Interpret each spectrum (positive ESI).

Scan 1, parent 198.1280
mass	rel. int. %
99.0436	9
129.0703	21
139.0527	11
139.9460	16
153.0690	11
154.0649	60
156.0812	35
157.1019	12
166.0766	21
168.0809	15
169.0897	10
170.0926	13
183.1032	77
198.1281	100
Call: Composition C14H16N+; not identified further. Eluted at 612 s.
Annotated peaks: m/z 129.0703 C10H9+ (loss of C4H7N) | m/z 153.0690 C12H9+ (loss of C2H7N) | m/z 154.0649 C11H8N+ (loss of C3H8) | m/z 156.0812 C11H10N+ (loss of C3H6) | m/z 157.1019 C12H13+ (loss of C2H3N) | m/z 166.0766 C13H10+• | m/z 168.0809 C12H10N+ (loss of C2H6) | m/z 183.1032 C13H13N+• | m/z 198.1281 C14H16N+ precursor

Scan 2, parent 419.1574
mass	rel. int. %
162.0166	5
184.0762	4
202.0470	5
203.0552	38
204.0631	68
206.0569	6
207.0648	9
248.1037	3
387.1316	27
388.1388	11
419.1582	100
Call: Likely formula C22H24N2O5 ([M+Na]+, ion C22H24N2NaO5+). Eluted at 588 s.
Annotated peaks: m/z 162.0166 C6H5NNaO3+ | m/z 184.0762 C12H10NO+ | m/z 202.0470 C9H9NNaO3+ | m/z 203.0552 C9H10NNaO3+• | m/z 204.0631 C9H11NNaO3+ | m/z 206.0569 C12H9NNaO+ | m/z 207.0648 C11H11O4+ | m/z 248.1037 C15H15NNaO+ | m/z 387.1316 C21H20N2NaO4+ (loss of CH4O) | m/z 388.1388 C21H21N2NaO4+• | m/z 419.1582 C22H24N2NaO5+ precursor

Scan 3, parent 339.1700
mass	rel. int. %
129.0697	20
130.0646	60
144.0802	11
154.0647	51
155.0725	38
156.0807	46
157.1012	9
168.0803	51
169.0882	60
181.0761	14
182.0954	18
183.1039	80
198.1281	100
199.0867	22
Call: Likely formula C20H22N2O3 ([M+H]+, ion C20H23N2O3+). Eluted at 612 s.
Candidates for C20H22N2O3 [M+H]+, with the chance of each: CC(=O)C1=C(O)C(Cc2c[nH]c3cccc(CC=C(C)C)c23)N=C1O 0.30 | CC(O)=C1C(=O)C2C3C4CNc5cccc(c54)CC3C(C)(C)N2C1=O 0.15 | CC(=O)C1=C(O)C2c3c[nH]c4cccc(c34)CC2C(C)(C)N(C)C1=O 0.06 | not listed 0.49
Annotated peaks: m/z 129.0697 C10H9+ | m/z 130.0646 C9H8N+ | m/z 144.0802 C10H10N+ | m/z 154.0647 C11H8N+ | m/z 155.0725 C11H9N+• | m/z 156.0807 C11H10N+ | m/z 157.1012 C12H13+ | m/z 168.0803 C12H10N+ | m/z 169.0882 C12H11N+• | m/z 181.0761 C12H9N2+ | m/z 182.0954 C13H12N+ | m/z 183.1039 C13H13N+• | m/z 198.1281 C14H16N+ | m/z 199.0867 C12H11N2O+

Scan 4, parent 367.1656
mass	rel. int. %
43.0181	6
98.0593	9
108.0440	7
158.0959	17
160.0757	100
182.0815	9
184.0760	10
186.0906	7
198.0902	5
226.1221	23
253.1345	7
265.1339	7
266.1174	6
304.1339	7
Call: Likely formula C21H22N2O4 ([M+H]+, ion C21H23N2O4+). Eluted at 588 s.
Candidates for C21H22N2O4 [M+H]+, with the chance of each: Speradine a, CC(=O)C1=C(O)C2C3C4C(=O)N(C)c5cccc(c54)CC3C(C)(C)N2C1=O 0.42 | not listed 0.58
Annotated peaks: m/z 43.0181 C2H3O+ | m/z 98.0593 C5H8NO+ | m/z 108.0440 C6H6NO+ | m/z 158.0959 C11H12N+ | m/z 160.0757 C10H10NO+ | m/z 182.0815 C9H12NO3+ | m/z 184.0760 C12H10NO+ | m/z 186.0906 C12H12NO+ | m/z 198.0902 C13H12NO+ | m/z 226.1221 C15H16NO+ | m/z 265.1339 C17H17N2O+ | m/z 266.1174 C17H16NO2+ | m/z 304.1339 C20H18NO2+ (loss of CH5NO2)

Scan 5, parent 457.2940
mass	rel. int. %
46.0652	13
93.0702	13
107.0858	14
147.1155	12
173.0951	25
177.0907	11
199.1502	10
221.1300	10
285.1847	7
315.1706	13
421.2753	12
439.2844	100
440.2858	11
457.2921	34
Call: Composition C28H41O5+; not identified further. Eluted at 582 s.
Annotated peaks: m/z 93.0702 C7H9+ | m/z 107.0858 C8H11+ | m/z 173.0951 C12H13O+ | m/z 177.0907 C11H13O2+ | m/z 285.1847 C19H25O2+ | m/z 439.2844 C28H39O4+ (loss of H2O) | m/z 457.2921 C28H41O5+ precursor

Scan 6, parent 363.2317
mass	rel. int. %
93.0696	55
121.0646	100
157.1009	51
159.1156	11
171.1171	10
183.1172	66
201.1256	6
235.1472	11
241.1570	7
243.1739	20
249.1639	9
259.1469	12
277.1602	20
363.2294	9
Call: Ion formula probably C25H31O2+. Eluted at 600 s.
Annotated peaks: m/z 93.0696 C7H9+ | m/z 121.0646 C8H9O+ | m/z 157.1009 C12H13+ | m/z 159.1156 C12H15+ | m/z 171.1171 C13H15+ | m/z 183.1172 C14H15+ | m/z 235.1472 C18H19+ | m/z 243.1739 C17H23O+ | m/z 249.1639 C19H21+ | m/z 259.1469 C20H19+ | m/z 363.2294 C25H31O2+ precursor

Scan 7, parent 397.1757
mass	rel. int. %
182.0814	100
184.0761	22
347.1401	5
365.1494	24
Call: Likely formula C22H24N2O5 ([M+H]+, ion C22H25N2O5+). Eluted at 586 s.
Candidates for C22H24N2O5 [M+H]+, with the chance of each: COC(=O)CC(c1cc2cc(C)cc(C)c2[nH]c1=O)c1c(O)cc(C)n(C)c1=O (in silico) 0.13 | not listed 0.87
Annotated peaks: m/z 182.0814 C9H12NO3+ | m/z 184.0761 C12H10NO+ | m/z 347.1401 C21H19N2O3+ (loss of CH6O2) | m/z 365.1494 C21H21N2O4+ (loss of CH4O)

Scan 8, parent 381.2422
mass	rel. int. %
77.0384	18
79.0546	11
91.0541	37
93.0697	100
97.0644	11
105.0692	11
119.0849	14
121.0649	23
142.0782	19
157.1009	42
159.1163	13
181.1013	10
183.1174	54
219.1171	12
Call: Ion formula probably C25H33O3+. Eluted at 598 s.
Annotated peaks: m/z 77.0384 C6H5+ | m/z 79.0546 C6H7+ | m/z 91.0541 C7H7+ | m/z 93.0697 C7H9+ | m/z 97.0644 C6H9O+ | m/z 105.0692 C8H9+ | m/z 119.0849 C9H11+ | m/z 121.0649 C8H9O+ | m/z 142.0782 C11H10+• | m/z 157.1009 C12H13+ | m/z 159.1163 C12H15+ | m/z 181.1013 C14H13+ | m/z 183.1174 C14H15+ | m/z 219.1171 C17H15+

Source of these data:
Organism or sample type: Aspergillus section Flavi
Mass spectrometer: Agilent Quadrupole Time-of-Flight LC/MS
Extract: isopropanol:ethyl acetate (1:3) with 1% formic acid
Medium: Czapek yeast agar (CYA)
Material: agar culture plugs
Time: 7 days
Dataset: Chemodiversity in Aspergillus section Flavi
